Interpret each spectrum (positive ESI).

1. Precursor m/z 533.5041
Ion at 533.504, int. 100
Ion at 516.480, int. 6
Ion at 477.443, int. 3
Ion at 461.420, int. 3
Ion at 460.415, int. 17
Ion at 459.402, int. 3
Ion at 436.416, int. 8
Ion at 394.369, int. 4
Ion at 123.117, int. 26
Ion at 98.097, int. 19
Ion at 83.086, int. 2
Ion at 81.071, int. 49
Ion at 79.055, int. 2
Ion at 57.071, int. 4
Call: Ion formula probably C34H65N2O2+. Retention 0.7 min.
Peak assignments: 57.071: C4H9+ | 79.055: C6H7+ | 81.071: C6H9+ | 83.086: C6H11+ | 98.097: C6H12N+ | 123.117: C9H15+ | 394.369: C25H48NO2+ loss of C9H17N | 436.416: C28H54NO2+ loss of C6H11N | 477.443: C30H57N2O2+ loss of C4H8 | 516.480: C34H62NO2+ loss of NH3 | 533.504: C34H65N2O2+ (precursor)

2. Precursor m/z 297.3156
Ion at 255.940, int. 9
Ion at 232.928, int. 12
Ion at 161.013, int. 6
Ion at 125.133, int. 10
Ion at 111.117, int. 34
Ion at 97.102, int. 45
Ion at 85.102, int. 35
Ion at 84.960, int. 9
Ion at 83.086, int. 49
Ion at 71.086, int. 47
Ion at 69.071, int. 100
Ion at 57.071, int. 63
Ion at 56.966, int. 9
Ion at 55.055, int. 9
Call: The ion is C20H41O+. Retention 0.8 min.
Chance of each structure for C20H40O [M+H]+: phytol, CC(=CCO)CCCC(C)CCCC(C)CCCC(C)C 30% | something else 70%
Peak assignments: 55.055: C4H7+ | 57.071: C4H9+ | 69.071: C5H9+ | 71.086: C5H11+ | 83.086: C6H11+ | 85.102: C6H13+ | 97.102: C7H13+ | 111.117: C8H15+ loss of C12H26O | 125.133: C9H17+ loss of C11H24O

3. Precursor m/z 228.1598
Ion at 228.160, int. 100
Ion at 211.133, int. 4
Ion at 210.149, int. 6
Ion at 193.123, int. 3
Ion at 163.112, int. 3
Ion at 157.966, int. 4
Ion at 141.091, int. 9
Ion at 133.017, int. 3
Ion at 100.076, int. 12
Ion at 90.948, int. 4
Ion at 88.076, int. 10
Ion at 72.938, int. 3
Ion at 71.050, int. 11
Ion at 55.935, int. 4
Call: The ion is C12H22NO3+. Retention 3.3 min.
Peak assignments: 71.050: C4H7O+ loss of C8H15NO2 | 88.076: C4H10NO+ loss of C8H12O2 | 100.076: C5H10NO+ loss of C7H12O2 | 141.091: C8H13O2+ loss of C4H9NO | 163.112: C11H15O+ loss of CH7NO2 | 193.123: C12H17O2+ loss of H2O + NH3 | 210.149: C12H20NO2+ loss of H2O | 211.133: C12H19O3+ loss of NH3 | 228.160: C12H22NO3+ (precursor)

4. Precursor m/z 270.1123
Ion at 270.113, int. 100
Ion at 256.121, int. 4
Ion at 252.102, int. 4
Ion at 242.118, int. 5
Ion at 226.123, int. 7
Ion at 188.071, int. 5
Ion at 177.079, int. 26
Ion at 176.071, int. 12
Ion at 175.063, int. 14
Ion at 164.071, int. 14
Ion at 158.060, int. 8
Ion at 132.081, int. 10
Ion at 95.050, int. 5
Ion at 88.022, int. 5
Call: The ion is C16H16NO3+. Retention 4.1 min.
Peak assignments: 95.050: C6H7O+ loss of C10H9NO2 | 132.081: C9H10N+ loss of C7H6O3 | 158.060: C10H8NO+ loss of C6H8O2 | 164.071: C9H10NO2+ loss of C7H6O | 175.063: C10H9NO2+• | 176.071: C10H10NO2+ loss of C6H6O | 177.079: C10H11NO2+• | 188.071: C11H10NO2+ loss of C5H6O | 226.123: C15H16NO+ loss of CO2 | 242.118: C15H16NO2+ loss of CO | 270.113: C16H16NO3+ (precursor)

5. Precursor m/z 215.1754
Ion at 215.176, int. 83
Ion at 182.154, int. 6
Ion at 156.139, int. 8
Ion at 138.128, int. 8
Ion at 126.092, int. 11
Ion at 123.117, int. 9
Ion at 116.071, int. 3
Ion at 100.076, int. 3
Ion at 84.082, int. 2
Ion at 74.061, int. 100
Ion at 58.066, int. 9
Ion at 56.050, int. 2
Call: C11H23N2O2+; most likely C11H22N2O2 as [M+H]+. No structure assigned. Class: Piperidines. Retention 5.1 min.
Chance of each structure for C11H22N2O2 [M+H]+: N-(1-hydroxy-2,2,6,6-tetramethylpiperidin-4-yl)acetamide, CC(=O)NC1CC(C)(C)N(O)C(C)(C)C1 42% | N-(1-hydroxy-2,2,6,6-tetramethylpiperidin-3-yl)acetamide, CC(=O)NC1CCC(C)(C)N(O)C1(C)C 17% | CC(=O)NCC1CC(C)(C)N(O)C1(C)C 6% | N-(1-hydroxy-2,2,3,3-tetramethylpiperidin-4-yl)acetamide, CC(=O)NC1CCN(O)C(C)(C)C1(C)C 6% | N-(1-hydroxy-2,2,4,6-tetramethylpiperidin-4-yl)acetamide, CC(=O)NC1(C)CC(C)N(O)C(C)(C)C1 5% | something else 24%
Peak assignments: 58.066: C3H8N+ loss of C8H15NO2 | 74.061: C3H8NO+ loss of C8H15NO | 123.117: C9H15+ loss of C2H8N2O2 | 126.092: C7H12NO+ loss of C4H11NO | 138.128: C9H16N+ loss of C2H7NO2 | 156.139: C9H18NO+ loss of C2H5NO | 215.176: C11H23N2O2+ (precursor)

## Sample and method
Source given for the study: environmental samples
Method: hydroxyl derivatization
Project: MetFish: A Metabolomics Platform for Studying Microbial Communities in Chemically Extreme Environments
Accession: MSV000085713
